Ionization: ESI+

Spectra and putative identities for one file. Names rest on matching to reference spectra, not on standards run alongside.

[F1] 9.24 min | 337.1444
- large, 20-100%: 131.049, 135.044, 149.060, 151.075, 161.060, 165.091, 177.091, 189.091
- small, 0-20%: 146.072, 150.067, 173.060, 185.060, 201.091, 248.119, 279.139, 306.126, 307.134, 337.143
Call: The ion is C21H21O4+.
Annotated peaks: 131.049: C9H7O+; 135.044: C8H7O2+; 149.060: C9H9O2+; 150.067: C9H10O2+•; 151.075: C9H11O2+; 161.060: C10H9O2+; 165.091: C10H13O2+; 173.060: C11H9O2+; 177.091: C11H13O2+; 185.060: C12H9O2+; 189.091: C12H13O2+; 201.091: C13H13O2+; 306.126: C20H18O3+•; 337.143: precursor

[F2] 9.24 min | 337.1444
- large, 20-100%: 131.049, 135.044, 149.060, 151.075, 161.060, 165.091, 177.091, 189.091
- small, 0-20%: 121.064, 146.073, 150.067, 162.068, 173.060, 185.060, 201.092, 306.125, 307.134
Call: The ion is C21H21O4+.
Annotated peaks: 121.064: C8H9O+; 131.049: C9H7O+; 135.044: C8H7O2+; 149.060: C9H9O2+; 150.067: C9H10O2+•; 151.075: C9H11O2+; 161.060: C10H9O2+; 165.091: C10H13O2+; 173.060: C11H9O2+; 177.091: C11H13O2+; 185.060: C12H9O2+; 189.091: C12H13O2+; 306.125: C20H18O3+•

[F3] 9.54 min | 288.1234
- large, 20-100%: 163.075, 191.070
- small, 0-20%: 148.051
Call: The ion is C16H18NO4+. Class: Cinnamic acids and derivatives.
Annotated peaks: 163.075: C10H11O2+; 191.070: C11H11O3+ loss of C5H7NO

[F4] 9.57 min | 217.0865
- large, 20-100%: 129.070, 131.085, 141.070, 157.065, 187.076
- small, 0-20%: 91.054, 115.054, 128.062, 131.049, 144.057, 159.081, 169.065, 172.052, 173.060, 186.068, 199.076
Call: The ion is C13H13O3+.
Possible structures for C13H14O4 [M+H-H2O]+ (probability): OCC1C(CO)C2c3cc4c(cc3C12)OCO4, p=0.12; C=C1COCC1C(O)c1ccc2c(c1)OCO2, p=0.07; C=C1COC(c2ccc3c(c2)OCO3)C1CO, p=0.06; OC1c2cc3c(cc2CC2COCC21)OCO3 (in silico), p=0.04; other, p=0.71
Annotated peaks: 91.054: C7H7+; 115.054: C9H7+; 129.070: C10H9+ loss of C3H4O3; 131.085: C10H11+ loss of C3H2O3; 141.070: C11H9+ loss of C2H4O3; 157.065: C11H9O+ loss of C2H4O2; 159.081: C11H11O+ loss of C2H2O2; 169.065: C12H9O+ loss of CH4O2; 173.060: C11H9O2+ loss of C2H4O; 187.076: C12H11O2+ loss of CH2O; 199.076: C13H11O2+ loss of H2O

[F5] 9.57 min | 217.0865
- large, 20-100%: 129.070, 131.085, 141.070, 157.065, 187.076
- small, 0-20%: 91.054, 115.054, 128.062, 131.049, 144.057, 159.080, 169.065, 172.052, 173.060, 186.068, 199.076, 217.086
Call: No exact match. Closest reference: 1-[3-hydroxy-2-(2-hydroxypropan-2-yl)-2,3-dihydro-1-benzofuran-5-yl]ethanone, CC(=O)c1ccc2c(c1)C(O)C(C(C)(C)O)O2 ([M+H-H2O]+ 219.1016), shifted by -2.0157 (-H2). That gives C13H13O3+. The formula is firmer than the structure.
Annotated peaks: 91.054: C7H7+; 115.054: C9H7+; 129.070: C10H9+ loss of C3H4O3; 131.085: C10H11+ loss of C3H2O3; 141.070: C11H9+ loss of C2H4O3; 157.065: C11H9O+ loss of C2H4O2; 159.080: C11H11O+ loss of C2H2O2; 169.065: C12H9O+ loss of CH4O2; 173.060: C11H9O2+ loss of C2H4O; 187.076: C12H11O2+ loss of CH2O; 199.076: C13H11O2+ loss of H2O; 217.086: precursor

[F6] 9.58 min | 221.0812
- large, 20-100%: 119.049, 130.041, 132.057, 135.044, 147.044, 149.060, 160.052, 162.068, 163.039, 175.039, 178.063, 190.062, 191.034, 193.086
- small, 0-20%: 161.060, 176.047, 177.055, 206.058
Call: The ion is C12H13O4+. Class: Cinnamic acids and derivatives. May be an in-source fragment.
Annotated peaks: 119.049: C8H7O+; 130.041: C9H6O+•; 132.057: C9H8O+•; 135.044: C8H7O2+ loss of C4H6O2; 147.044: C9H7O2+ loss of C3H6O2; 149.060: C9H9O2+ loss of C3H4O2; 160.052: C10H8O2+•; 161.060: C10H9O2+ loss of C2H4O2; 162.068: C10H10O2+•; 163.039: C9H7O3+ loss of C3H6O; 175.039: C10H7O3+ loss of C2H6O; 176.047: C10H8O3+•; 177.055: C10H9O3+ loss of C2H4O; 178.063: C10H10O3+•; 190.062: C11H10O3+•; 191.034: C10H7O4+ loss of C2H6; 193.086: C11H13O3+ loss of CO; 206.058: C11H10O4+•

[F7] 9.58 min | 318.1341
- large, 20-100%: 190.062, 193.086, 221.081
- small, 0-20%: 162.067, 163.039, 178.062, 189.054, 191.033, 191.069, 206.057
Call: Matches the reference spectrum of Piperlongumine. Formula C17H19NO5, ion [M+H]+, structure COc1cc(C=CC(=O)N2CCC=CC2=O)cc(OC)c1OC. (Phenylpropanoids and polyketides / Cinnamic acids and derivatives).
Annotated peaks: 163.039: C9H7O3+ caffeoyl acylium; 189.054: C11H9O3+; 190.062: C11H10O3+•; 191.033: C10H7O4+; 191.069: C11H11O3+; 193.086: C11H13O3+ (*C=Cc1cc(OC)c(OC)c(OC)c1); 206.057: C11H10O4+•; 221.081: C12H13O4+ (*C(=O)C=Cc1cc(OC)c(OC)c(OC)c1)

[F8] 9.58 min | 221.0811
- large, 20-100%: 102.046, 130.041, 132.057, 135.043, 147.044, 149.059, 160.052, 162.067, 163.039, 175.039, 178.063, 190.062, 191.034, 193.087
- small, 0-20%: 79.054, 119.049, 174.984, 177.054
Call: The ion is C12H13O4+. May be an in-source fragment. Possibly an in-source product of F7.
Annotated peaks: 79.054: C6H7+; 102.046: C8H6+•; 119.049: C8H7O+; 130.041: C9H6O+•; 132.057: C9H8O+•; 135.043: C8H7O2+ loss of C4H6O2; 147.044: C9H7O2+ loss of C3H6O2; 149.059: C9H9O2+ loss of C3H4O2; 160.052: C10H8O2+•; 162.067: C10H10O2+•; 163.039: C9H7O3+ loss of C3H6O; 175.039: C10H7O3+ loss of C2H6O; 177.054: C10H9O3+ loss of C2H4O; 178.063: C10H10O3+•; 190.062: C11H10O3+•; 191.034: C10H7O4+ loss of C2H6

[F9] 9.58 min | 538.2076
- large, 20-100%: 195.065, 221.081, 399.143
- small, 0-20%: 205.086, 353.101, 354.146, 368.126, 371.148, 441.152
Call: The ion is C29H32NO9+.
Annotated peaks: 195.065: C10H11O4+; 205.086: C12H13O3+; 221.081: C12H13O4+; 353.101: C20H17O6+; 371.148: C21H23O6+; 399.143: C22H23O7+

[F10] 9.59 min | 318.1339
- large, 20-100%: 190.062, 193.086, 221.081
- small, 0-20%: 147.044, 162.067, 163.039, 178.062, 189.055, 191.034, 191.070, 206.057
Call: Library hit: Piperlongumine; C17H19NO5; [M+H]+; COc1cc(C=CC(=O)N2CCC=CC2=O)cc(OC)c1OC. (Cinnamic acids and derivatives).
Annotated peaks: 147.044: C9H7O2+ coumaroyl acylium; 163.039: C9H7O3+ caffeoyl acylium; 189.055: C11H9O3+; 190.062: C11H10O3+•; 191.034: C10H7O4+; 191.070: C11H11O3+; 193.086: C11H13O3+ (*C=Cc1cc(OC)c(OC)c(OC)c1); 206.057: C11H10O4+•; 221.081: C12H13O4+ (*C(=O)C=Cc1cc(OC)c(OC)c(OC)c1)

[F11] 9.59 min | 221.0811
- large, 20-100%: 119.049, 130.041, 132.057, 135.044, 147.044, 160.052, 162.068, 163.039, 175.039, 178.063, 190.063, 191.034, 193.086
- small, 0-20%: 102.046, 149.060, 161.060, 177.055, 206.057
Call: The ion is C12H13O4+. Class: Cinnamic acids and derivatives. May be an in-source fragment.
Annotated peaks: 102.046: C8H6+•; 119.049: C8H7O+; 130.041: C9H6O+•; 132.057: C9H8O+•; 135.044: C8H7O2+ loss of C4H6O2; 147.044: C9H7O2+ loss of C3H6O2; 149.060: C9H9O2+ loss of C3H4O2; 160.052: C10H8O2+•; 161.060: C10H9O2+ loss of C2H4O2; 162.068: C10H10O2+•; 163.039: C9H7O3+ loss of C3H6O; 175.039: C10H7O3+ loss of C2H6O; 177.055: C10H9O3+ loss of C2H4O; 178.063: C10H10O3+•; 190.063: C11H10O3+•; 191.034: C10H7O4+ loss of C2H6; 193.086: C11H13O3+ loss of CO; 206.057: C11H10O4+•

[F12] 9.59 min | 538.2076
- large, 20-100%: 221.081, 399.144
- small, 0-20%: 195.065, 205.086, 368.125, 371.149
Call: The ion is C29H32NO9+.
Annotated peaks: 195.065: C10H11O4+; 205.086: C12H13O3+; 221.081: C12H13O4+; 371.149: C21H23O6+; 399.144: C22H23O7+

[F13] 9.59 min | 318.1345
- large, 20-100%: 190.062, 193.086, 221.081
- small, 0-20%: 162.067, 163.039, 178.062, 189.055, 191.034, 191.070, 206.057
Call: Level 2: Piperlongumine | C17H19NO5 | [M+H]+ | COc1cc(C=CC(=O)N2CCC=CC2=O)cc(OC)c1OC. Class: Phenylpropanoids and polyketides / Cinnamic acids and derivatives.
Annotated peaks: 163.039: C9H7O3+ caffeoyl acylium; 189.055: C11H9O3+; 190.062: C11H10O3+•; 191.034: C10H7O4+; 191.070: C11H11O3+; 193.086: C11H13O3+ (*C=Cc1cc(OC)c(OC)c(OC)c1); 206.057: C11H10O4+•; 221.081: C12H13O4+ (*C(=O)C=Cc1cc(OC)c(OC)c(OC)c1)

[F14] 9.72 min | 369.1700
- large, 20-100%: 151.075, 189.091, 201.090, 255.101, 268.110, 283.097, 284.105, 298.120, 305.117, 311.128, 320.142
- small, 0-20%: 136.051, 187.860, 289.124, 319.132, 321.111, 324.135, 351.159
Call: The ion is best explained as C22H25O5+.
Annotated peaks: 136.051: C8H8O2+•; 151.075: C9H11O2+; 189.091: C12H13O2+; 201.090: C13H13O2+; 255.101: C16H15O3+; 268.110: C17H16O3+•; 283.097: C17H15O4+ loss of C5H10O; 284.105: C17H16O4+•; 298.120: C18H18O4+•; 305.117: C20H17O3+ loss of C2H8O2; 311.128: C19H19O4+ loss of C3H6O; 319.132: C21H19O3+ loss of CH6O2; 321.111: C20H17O4+ loss of C2H8O; 324.135: C20H20O4+•; 351.159: C22H23O4+ loss of H2O

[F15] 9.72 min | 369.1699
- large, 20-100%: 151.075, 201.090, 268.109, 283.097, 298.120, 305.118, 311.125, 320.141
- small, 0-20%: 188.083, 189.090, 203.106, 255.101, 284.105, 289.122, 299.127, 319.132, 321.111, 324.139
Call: The ion is C22H25O5+. Class: Furanoid lignans.
Annotated peaks: 151.075: C9H11O2+; 188.083: C12H12O2+•; 189.090: C12H13O2+; 201.090: C13H13O2+; 203.106: C13H15O2+; 255.101: C16H15O3+; 268.109: C17H16O3+•; 283.097: C17H15O4+ loss of C5H10O; 289.122: C20H17O2+ loss of C2H8O3; 298.120: C18H18O4+•; 299.127: C18H19O4+ loss of C4H6O; 305.118: C20H17O3+ loss of C2H8O2; 319.132: C21H19O3+ loss of CH6O2; 320.141: C21H20O3+•; 321.111: C20H17O4+ loss of C2H8O

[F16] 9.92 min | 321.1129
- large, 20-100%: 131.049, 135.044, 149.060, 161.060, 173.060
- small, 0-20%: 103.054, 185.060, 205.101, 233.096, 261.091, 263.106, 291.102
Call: The ion is C20H17O4+.
Annotated peaks: 103.054: C8H7+; 131.049: C9H7O+; 135.044: C8H7O2+; 149.060: C9H9O2+; 161.060: C10H9O2+; 173.060: C11H9O2+; 185.060: C12H9O2+; 233.096: C17H13O+ loss of C3H4O3; 261.091: C18H13O2+ loss of C2H4O2; 263.106: C18H15O2+ loss of C2H2O2; 291.102: C19H15O3+ loss of CH2O

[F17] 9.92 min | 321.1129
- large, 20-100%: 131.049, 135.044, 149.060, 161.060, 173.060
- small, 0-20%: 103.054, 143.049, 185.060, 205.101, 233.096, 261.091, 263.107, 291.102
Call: The ion is C20H17O4+.
Annotated peaks: 103.054: C8H7+; 131.049: C9H7O+; 135.044: C8H7O2+; 149.060: C9H9O2+; 161.060: C10H9O2+; 173.060: C11H9O2+; 185.060: C12H9O2+; 233.096: C17H13O+ loss of C3H4O3; 261.091: C18H13O2+ loss of C2H4O2; 263.107: C18H15O2+ loss of C2H2O2; 291.102: C19H15O3+ loss of CH2O

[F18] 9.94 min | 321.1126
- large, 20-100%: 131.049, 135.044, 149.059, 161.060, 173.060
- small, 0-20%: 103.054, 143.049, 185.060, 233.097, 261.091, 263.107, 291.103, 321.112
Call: The ion is C20H17O4+.
Annotated peaks: 103.054: C8H7+; 131.049: C9H7O+; 135.044: C8H7O2+; 149.059: C9H9O2+; 161.060: C10H9O2+; 173.060: C11H9O2+; 185.060: C12H9O2+; 233.097: C17H13O+ loss of C3H4O3; 261.091: C18H13O2+ loss of C2H4O2; 263.107: C18H15O2+ loss of C2H2O2; 321.112: precursor

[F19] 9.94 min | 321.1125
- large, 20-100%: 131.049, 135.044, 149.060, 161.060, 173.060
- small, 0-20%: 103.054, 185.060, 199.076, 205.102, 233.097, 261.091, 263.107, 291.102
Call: The ion is C20H17O4+.
Annotated peaks: 103.054: C8H7+; 131.049: C9H7O+; 135.044: C8H7O2+; 149.060: C9H9O2+; 161.060: C10H9O2+; 173.060: C11H9O2+; 185.060: C12H9O2+; 233.097: C17H13O+ loss of C3H4O3; 261.091: C18H13O2+ loss of C2H4O2; 263.107: C18H15O2+ loss of C2H2O2; 291.102: C19H15O3+ loss of CH2O

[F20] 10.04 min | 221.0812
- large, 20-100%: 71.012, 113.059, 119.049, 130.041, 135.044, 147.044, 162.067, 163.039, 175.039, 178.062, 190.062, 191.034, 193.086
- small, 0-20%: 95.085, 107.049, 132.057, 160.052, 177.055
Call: The ion is C12H13O4+. May be an in-source fragment.
Annotated peaks: 71.012: C3H3O2+; 107.049: C7H7O+; 113.059: C6H9O2+; 119.049: C8H7O+; 130.041: C9H6O+•; 132.057: C9H8O+•; 135.044: C8H7O2+ loss of C4H6O2; 147.044: C9H7O2+ loss of C3H6O2; 160.052: C10H8O2+•; 162.067: C10H10O2+•; 163.039: C9H7O3+ loss of C3H6O; 175.039: C10H7O3+ loss of C2H6O; 177.055: C10H9O3+ loss of C2H4O; 178.062: C10H10O3+•; 190.062: C11H10O3+•; 191.034: C10H7O4+ loss of C2H6; 193.086: C11H13O3+ loss of CO

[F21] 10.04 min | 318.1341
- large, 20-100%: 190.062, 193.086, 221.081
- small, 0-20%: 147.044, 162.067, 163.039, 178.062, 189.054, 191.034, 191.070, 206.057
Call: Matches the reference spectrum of Piperlongumine. Formula C17H19NO5, ion [M+H]+, structure COc1cc(C=CC(=O)N2CCC=CC2=O)cc(OC)c1OC.
Annotated peaks: 147.044: C9H7O2+ coumaroyl acylium; 163.039: C9H7O3+ caffeoyl acylium; 189.054: C11H9O3+; 190.062: C11H10O3+•; 191.034: C10H7O4+; 191.070: C11H11O3+; 193.086: C11H13O3+ (*C=Cc1cc(OC)c(OC)c(OC)c1); 206.057: C11H10O4+•; 221.081: C12H13O4+ (*C(=O)C=Cc1cc(OC)c(OC)c(OC)c1)

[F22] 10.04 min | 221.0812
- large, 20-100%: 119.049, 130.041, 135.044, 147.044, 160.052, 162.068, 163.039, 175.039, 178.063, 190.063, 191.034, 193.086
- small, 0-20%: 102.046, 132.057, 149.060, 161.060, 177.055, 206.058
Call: The ion is C12H13O4+. Class: Cinnamic acids and derivatives. May be an in-source fragment.
Annotated peaks: 102.046: C8H6+•; 119.049: C8H7O+; 130.041: C9H6O+•; 132.057: C9H8O+•; 135.044: C8H7O2+ loss of C4H6O2; 147.044: C9H7O2+ loss of C3H6O2; 149.060: C9H9O2+ loss of C3H4O2; 160.052: C10H8O2+•; 161.060: C10H9O2+ loss of C2H4O2; 162.068: C10H10O2+•; 163.039: C9H7O3+ loss of C3H6O; 175.039: C10H7O3+ loss of C2H6O; 177.055: C10H9O3+ loss of C2H4O; 178.063: C10H10O3+•; 190.063: C11H10O3+•; 191.034: C10H7O4+ loss of C2H6; 193.086: C11H13O3+ loss of CO; 206.058: C11H10O4+•

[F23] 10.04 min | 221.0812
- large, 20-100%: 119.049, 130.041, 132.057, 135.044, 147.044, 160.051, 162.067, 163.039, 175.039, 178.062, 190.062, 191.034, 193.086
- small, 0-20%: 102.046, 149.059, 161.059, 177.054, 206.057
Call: The ion is C12H13O4+. Class: Cinnamic acids and derivatives. May be an in-source fragment.
Annotated peaks: 102.046: C8H6+•; 119.049: C8H7O+; 130.041: C9H6O+•; 132.057: C9H8O+•; 135.044: C8H7O2+ loss of C4H6O2; 147.044: C9H7O2+ loss of C3H6O2; 149.059: C9H9O2+ loss of C3H4O2; 160.051: C10H8O2+•; 161.059: C10H9O2+ loss of C2H4O2; 162.067: C10H10O2+•; 163.039: C9H7O3+ loss of C3H6O; 175.039: C10H7O3+ loss of C2H6O; 177.054: C10H9O3+ loss of C2H4O; 178.062: C10H10O3+•; 190.062: C11H10O3+•; 191.034: C10H7O4+ loss of C2H6; 193.086: C11H13O3+ loss of CO; 206.057: C11H10O4+•

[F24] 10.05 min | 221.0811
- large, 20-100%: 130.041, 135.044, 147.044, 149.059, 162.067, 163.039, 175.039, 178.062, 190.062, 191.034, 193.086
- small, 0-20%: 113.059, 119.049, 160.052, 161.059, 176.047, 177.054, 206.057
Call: The ion is C12H13O4+. Class: Cinnamic acids and derivatives. May be an in-source fragment.
Annotated peaks: 113.059: C6H9O2+; 119.049: C8H7O+; 130.041: C9H6O+•; 135.044: C8H7O2+ loss of C4H6O2; 147.044: C9H7O2+ loss of C3H6O2; 149.059: C9H9O2+ loss of C3H4O2; 160.052: C10H8O2+•; 161.059: C10H9O2+ loss of C2H4O2; 162.067: C10H10O2+•; 163.039: C9H7O3+ loss of C3H6O; 175.039: C10H7O3+ loss of C2H6O; 176.047: C10H8O3+•; 177.054: C10H9O3+ loss of C2H4O; 178.062: C10H10O3+•; 190.062: C11H10O3+•; 191.034: C10H7O4+ loss of C2H6; 193.086: C11H13O3+ loss of CO; 206.057: C11H10O4+•

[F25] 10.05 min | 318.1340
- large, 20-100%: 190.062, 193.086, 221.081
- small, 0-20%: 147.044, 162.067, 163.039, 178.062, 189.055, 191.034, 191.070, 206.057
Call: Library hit: Piperlongumine; C17H19NO5; [M+H]+; COc1cc(C=CC(=O)N2CCC=CC2=O)cc(OC)c1OC. Isomers are not excluded.
Annotated peaks: 147.044: C9H7O2+ coumaroyl acylium; 163.039: C9H7O3+ caffeoyl acylium; 189.055: C11H9O3+; 190.062: C11H10O3+•; 191.034: C10H7O4+; 191.070: C11H11O3+; 193.086: C11H13O3+ (*C=Cc1cc(OC)c(OC)c(OC)c1); 206.057: C11H10O4+•; 221.081: C12H13O4+ (*C(=O)C=Cc1cc(OC)c(OC)c(OC)c1)

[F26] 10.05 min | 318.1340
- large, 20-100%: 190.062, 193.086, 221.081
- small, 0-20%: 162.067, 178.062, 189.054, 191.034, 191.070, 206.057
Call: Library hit: Piperlongumine; C17H19NO5; [M+H]+; COc1cc(C=CC(=O)N2CCC=CC2=O)cc(OC)c1OC.
Annotated peaks: 189.054: C11H9O3+; 190.062: C11H10O3+•; 191.034: C10H7O4+; 191.070: C11H11O3+; 193.086: C11H13O3+ (*C=Cc1cc(OC)c(OC)c(OC)c1); 206.057: C11H10O4+•; 221.081: C12H13O4+ (*C(=O)C=Cc1cc(OC)c(OC)c(OC)c1)

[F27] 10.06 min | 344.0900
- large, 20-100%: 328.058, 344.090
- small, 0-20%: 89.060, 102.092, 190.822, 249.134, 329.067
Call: The ion is C19H15NNaO4+. This ion alone may not settle the call.
Annotated peaks: 328.058: C18H11NNaO4+ loss of CH4; 344.090: precursor

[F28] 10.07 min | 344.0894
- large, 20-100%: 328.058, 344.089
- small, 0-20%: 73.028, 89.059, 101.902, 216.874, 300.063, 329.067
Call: The ion is C19H15NNaO4+. This ion alone may not settle the call.
Annotated peaks: 73.028: C3H5O2+; 300.063: C17H11NNaO3+ loss of C2H4O; 328.058: C18H11NNaO4+ loss of CH4; 344.089: precursor

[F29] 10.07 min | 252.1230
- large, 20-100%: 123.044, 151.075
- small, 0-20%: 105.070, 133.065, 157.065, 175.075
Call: The ion is C13H18NO4+. Class: Phenol esters.
Annotated peaks: 105.070: C8H9+; 123.044: C7H7O2+; 133.065: C9H9O+; 151.075: C9H11O2+; 157.065: C11H9O+ loss of C2H9NO3; 175.075: C11H11O2+ loss of C2H7NO2
